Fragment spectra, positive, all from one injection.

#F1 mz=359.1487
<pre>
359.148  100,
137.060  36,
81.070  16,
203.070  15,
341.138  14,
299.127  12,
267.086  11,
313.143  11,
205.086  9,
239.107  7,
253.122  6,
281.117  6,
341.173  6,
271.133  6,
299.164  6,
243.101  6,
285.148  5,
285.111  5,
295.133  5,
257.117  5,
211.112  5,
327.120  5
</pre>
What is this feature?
Composition C20H23O6+; not identified further. Observed at 542 s.

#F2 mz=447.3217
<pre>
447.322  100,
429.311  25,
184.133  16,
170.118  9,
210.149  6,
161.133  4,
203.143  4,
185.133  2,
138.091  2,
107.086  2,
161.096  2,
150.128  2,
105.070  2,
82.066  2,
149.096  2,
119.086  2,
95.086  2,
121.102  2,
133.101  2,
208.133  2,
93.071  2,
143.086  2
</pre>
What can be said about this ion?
Composition C26H43N2O4+; not identified further. Observed at 552 s.

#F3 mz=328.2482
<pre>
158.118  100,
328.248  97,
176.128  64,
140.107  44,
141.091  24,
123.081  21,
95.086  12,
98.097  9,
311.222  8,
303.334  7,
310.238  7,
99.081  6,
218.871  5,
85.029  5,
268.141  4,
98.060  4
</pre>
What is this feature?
Level 3: C18H33NO4 | [M+H]+ | CC(C)CC1NC(=O)CCCCCCCC(C)OC(=O)CC1O or isomer. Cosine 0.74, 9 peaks. Observed at 579 s.

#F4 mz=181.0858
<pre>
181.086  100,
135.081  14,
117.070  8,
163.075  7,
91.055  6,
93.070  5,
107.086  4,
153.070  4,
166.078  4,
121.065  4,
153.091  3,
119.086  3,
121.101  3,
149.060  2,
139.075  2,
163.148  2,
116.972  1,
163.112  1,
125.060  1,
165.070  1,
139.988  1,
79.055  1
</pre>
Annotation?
Composition C10H13O3+; not identified further. Observed at 542 s.

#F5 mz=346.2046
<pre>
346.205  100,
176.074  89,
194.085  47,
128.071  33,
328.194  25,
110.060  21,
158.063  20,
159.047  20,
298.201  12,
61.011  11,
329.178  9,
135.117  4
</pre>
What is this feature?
Ion formula probably C17H32NO4S+. Observed at 548 s.

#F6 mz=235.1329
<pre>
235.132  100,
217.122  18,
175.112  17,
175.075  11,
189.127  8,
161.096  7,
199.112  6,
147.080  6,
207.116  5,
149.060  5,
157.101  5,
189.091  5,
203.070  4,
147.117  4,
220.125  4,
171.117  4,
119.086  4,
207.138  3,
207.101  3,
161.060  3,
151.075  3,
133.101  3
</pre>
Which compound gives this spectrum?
Composition C14H19O3+; not identified further. Observed at 560 s.

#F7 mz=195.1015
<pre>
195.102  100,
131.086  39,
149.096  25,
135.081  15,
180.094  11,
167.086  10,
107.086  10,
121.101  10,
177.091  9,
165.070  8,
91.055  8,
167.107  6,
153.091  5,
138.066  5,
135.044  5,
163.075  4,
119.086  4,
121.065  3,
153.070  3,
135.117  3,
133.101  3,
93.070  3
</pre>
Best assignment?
Composition C11H15O3+; not identified further. Observed at 575 s.

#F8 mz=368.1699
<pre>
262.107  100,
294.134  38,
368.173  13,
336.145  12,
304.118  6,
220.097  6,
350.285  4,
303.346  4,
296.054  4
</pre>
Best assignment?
Composition C18H26NO7+; not identified further. Observed at 527 s.

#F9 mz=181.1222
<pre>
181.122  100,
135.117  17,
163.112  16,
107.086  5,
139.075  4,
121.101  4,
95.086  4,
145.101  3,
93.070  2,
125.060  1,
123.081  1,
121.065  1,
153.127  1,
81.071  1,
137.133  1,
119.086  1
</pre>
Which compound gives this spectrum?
[M+H]+, C11H16O2, CC1(C)CCCC2(C)OC(=O)C=C12, Dihydroactinidiolide [level 2]. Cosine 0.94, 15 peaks. Observed at 578 s.

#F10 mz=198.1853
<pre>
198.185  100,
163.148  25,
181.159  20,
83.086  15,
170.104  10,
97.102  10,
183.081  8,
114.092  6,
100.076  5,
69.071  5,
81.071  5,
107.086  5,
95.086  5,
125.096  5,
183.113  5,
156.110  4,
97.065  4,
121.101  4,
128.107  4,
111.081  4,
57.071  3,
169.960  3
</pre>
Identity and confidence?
Composition C12H24NO+; not identified further. Observed at 541 s.

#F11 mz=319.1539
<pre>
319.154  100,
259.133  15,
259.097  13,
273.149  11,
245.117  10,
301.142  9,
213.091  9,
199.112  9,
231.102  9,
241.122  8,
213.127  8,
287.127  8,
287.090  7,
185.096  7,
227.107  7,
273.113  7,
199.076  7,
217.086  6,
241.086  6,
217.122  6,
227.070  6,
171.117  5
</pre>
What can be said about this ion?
Composition C18H23O5+; not identified further. Observed at 535 s.

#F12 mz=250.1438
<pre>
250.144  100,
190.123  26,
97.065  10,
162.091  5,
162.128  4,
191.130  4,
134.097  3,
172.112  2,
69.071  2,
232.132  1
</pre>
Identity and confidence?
Composition C14H20NO3+; not identified further. Observed at 527 s.

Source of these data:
Listed for the study as a whole: Synechococcus, environmental samples
Acquired on: Orbitrap QExactive HF
Preparation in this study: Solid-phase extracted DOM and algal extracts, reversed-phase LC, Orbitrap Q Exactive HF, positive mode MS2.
Study design: Interlaboratory comparison of LC-MS/MS analysis of marine dissolved organic matter and algal extracts. Samples include algal extract, a marine DOM mixture, and their mixtures at different ratios, with blanks and QC.
Sample metadata: material: mixture of algal extract and marine DOM
Study: DOM Interlab-LCMS 2021 - lab15
